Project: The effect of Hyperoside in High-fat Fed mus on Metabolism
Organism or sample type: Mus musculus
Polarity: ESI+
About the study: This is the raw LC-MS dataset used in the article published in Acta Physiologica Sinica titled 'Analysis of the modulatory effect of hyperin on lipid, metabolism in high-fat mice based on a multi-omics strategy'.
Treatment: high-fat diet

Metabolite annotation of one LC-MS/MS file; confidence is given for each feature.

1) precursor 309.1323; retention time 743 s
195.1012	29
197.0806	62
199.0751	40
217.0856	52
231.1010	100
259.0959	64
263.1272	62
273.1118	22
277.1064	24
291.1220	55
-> Ion C16H21O6+, likely [M+H]+ of C16H20O6; structure open. Estimated probability 0.95.
Annotated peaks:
- 195.1012 C11H15O3+ loss of C5H6O3
- 197.0806 C10H13O4+ loss of C6H8O2
- 199.0751 C13H11O2+ loss of C3H10O4
- 217.0856 C13H13O3+ loss of C3H8O3
- 231.1010 C14H15O3+ loss of C2H6O3
- 259.0959 C15H15O4+ loss of CH6O2
- 263.1272 C15H19O4+ loss of CH2O2
- 273.1118 C16H17O4+ loss of 2 H2O
- 277.1064 C15H17O5+ loss of CH4O
- 291.1220 C16H19O5+ loss of H2O
Candidates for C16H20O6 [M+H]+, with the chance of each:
- COC1=C(OC)C(=O)C(CCC2(C)CCC(=O)O2)=C(C)C1=O (30%)
- COC1=C(OC)C(=O)C(CC=C(C)CCC(=O)O)=C(C)C1=O (17%)
- COCC12C(=O)C(OC)=CC(=O)C1CC=C(C)C2CC(=O)O (9%)
- C=CCC1=C(C(C)(C)CC(=O)O)C(=O)C(OC)=C(OC)C1=O (4%)
- something else (40%)

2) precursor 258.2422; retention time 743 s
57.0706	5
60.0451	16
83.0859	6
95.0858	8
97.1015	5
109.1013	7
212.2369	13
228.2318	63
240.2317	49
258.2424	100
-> The ion is C15H32NO2+. Estimated probability 1.00.
Annotated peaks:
- 57.0706 C4H9+
- 60.0451 C2H6NO+ loss of C13H26O
- 83.0859 C6H11+ loss of C9H21NO2
- 95.0858 C7H11+ loss of C8H21NO2
- 97.1015 C7H13+ loss of C8H19NO2
- 109.1013 C8H13+ loss of C7H19NO2
- 212.2369 C14H30N+ loss of CH2O2
- 228.2318 C14H30NO+ loss of CH2O
- 240.2317 C15H30NO+ loss of H2O
- 258.2424 precursor

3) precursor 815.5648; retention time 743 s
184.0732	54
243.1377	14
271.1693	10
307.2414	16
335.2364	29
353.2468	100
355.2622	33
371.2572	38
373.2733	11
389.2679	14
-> Unknown.

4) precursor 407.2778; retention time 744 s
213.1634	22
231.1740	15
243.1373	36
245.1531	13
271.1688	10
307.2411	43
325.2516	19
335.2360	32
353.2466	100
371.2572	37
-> 3-alpha-7-beta-12-keto, C24H38O5, [M+H]+, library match (level 2). SMILES C1(O)CCC2(C)C(C1)CC(O)C1C2CC(=O)C2(C)C(C(C)CCC(=O)O)CCC12.
Annotated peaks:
- 213.1634 C16H21+ loss of C8H18O5
- 231.1740 C16H23O+ loss of C8H16O4
- 245.1531 C16H21O2+ loss of C8H18O3
- 307.2411 C23H31+ loss of CH8O5
- 325.2516 C23H33O+ loss of CH6O4
- 335.2360 C24H31O+ loss of H8O4
- 353.2466 C24H33O2+ loss of 3 H2O
- 371.2572 C24H35O3+ loss of 2 H2O

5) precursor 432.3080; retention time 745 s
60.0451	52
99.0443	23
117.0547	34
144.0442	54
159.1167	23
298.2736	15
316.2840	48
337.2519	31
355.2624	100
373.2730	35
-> The ion is C26H42NO4+. Estimated probability 0.97.
Annotated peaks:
- 60.0451 C2H6NO+
- 99.0443 C5H7O2+
- 117.0547 C5H9O3+
- 144.0442 C9H6NO+
- 159.1167 C12H15+
- 298.2736 C18H36NO2+ loss of C8H6O2
- 316.2840 C18H38NO3+ loss of C8H4O
- 337.2519 C24H33O+ loss of C2H9NO3
- 355.2624 C24H35O2+ loss of C2H7NO2
- 373.2730 C24H37O3+ loss of C2H5NO

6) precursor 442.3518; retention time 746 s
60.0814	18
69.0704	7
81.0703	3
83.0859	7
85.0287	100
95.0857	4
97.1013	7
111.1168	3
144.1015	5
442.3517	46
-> CAR 18:1;O, C25H47NO5, [M+H]+; acylcarnitine by its class-specific fragments.
Annotated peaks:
- 60.0814 C3H10N+
- 69.0704 C5H9+
- 83.0859 C6H11+
- 85.0287 C4H5O2+
- 97.1013 C7H13+
- 144.1015 C7H14NO2+
- 442.3517 precursor

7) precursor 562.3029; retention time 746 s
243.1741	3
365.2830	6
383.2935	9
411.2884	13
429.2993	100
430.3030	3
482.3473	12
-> Not annotated.

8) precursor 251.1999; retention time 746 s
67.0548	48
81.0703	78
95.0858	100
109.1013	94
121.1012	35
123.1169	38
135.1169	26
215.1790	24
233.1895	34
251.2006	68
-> The ion is C16H27O2+. Estimated probability 1.00.
Annotated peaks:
- 67.0548 C5H7+ loss of C11H20O2
- 81.0703 C6H9+ loss of C10H18O2
- 95.0858 C7H11+ loss of C9H16O2
- 109.1013 C8H13+ loss of C8H14O2
- 121.1012 C9H13+ loss of C7H14O2
- 123.1169 C9H15+ loss of C7H12O2
- 135.1169 C10H15+ loss of C6H12O2
- 215.1790 C16H23+ loss of 2 H2O
- 233.1895 C16H25O+ loss of H2O
- 251.2006 precursor

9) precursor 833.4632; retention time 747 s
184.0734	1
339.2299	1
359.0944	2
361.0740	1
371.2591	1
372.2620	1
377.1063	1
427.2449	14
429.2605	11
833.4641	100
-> Not annotated.

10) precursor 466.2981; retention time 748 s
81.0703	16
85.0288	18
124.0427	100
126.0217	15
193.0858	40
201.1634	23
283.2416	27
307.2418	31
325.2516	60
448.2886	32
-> Ion formula probably C26H44NO4S+. Estimated probability 0.79.
Annotated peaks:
- 81.0703 C6H9+
- 85.0288 C4H5O2+
- 124.0427 C3H10NO2S+
- 126.0217 C2H8NO3S+
- 193.0858 C11H13O3+
- 201.1634 C15H21+
- 283.2416 C21H31+ loss of C5H13NO4S
- 307.2418 C23H31+ loss of C3H13NO4S
- 325.2516 C23H33O+ loss of C3H11NO3S
- 448.2886 C26H42NO3S+ loss of H2O

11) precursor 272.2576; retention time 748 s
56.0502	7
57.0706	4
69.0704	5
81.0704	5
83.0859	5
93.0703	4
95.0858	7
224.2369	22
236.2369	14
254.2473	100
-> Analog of SPB 17:1;O2; mass difference -14.0157, -CH2. That gives C16H33NO2 ([M+H]+). Probably one CH2 fewer (demethylated form or lower homolog); the site is not known. Treat the relationship as a lead only.
Annotated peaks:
- 56.0502 C3H6N+
- 57.0706 C4H9+
- 69.0704 C5H9+
- 81.0704 C6H9+ loss of C10H25NO2
- 83.0859 C6H11+ loss of C10H23NO2
- 93.0703 C7H9+ loss of C9H25NO2
- 95.0858 C7H11+ loss of C9H23NO2
- 224.2369 C15H30N+ loss of CH4O2
- 236.2369 C16H30N+ loss of 2 H2O
- 254.2473 C16H32NO+ loss of H2O

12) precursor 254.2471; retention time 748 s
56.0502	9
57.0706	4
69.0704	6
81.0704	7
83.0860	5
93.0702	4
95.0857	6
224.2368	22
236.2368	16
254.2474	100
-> The ion is C16H32NO+. Estimated probability 1.00.
Annotated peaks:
- 56.0502 C3H6N+ loss of C13H26O
- 57.0706 C4H9+ loss of C12H23NO
- 69.0704 C5H9+ loss of C11H23NO
- 81.0704 C6H9+ loss of C10H23NO
- 83.0860 C6H11+ loss of C10H21NO
- 93.0702 C7H9+ loss of C9H23NO
- 95.0857 C7H11+ loss of C9H21NO
- 224.2368 C15H30N+ loss of CH2O
- 236.2368 C16H30N+ loss of H2O
- 254.2474 precursor
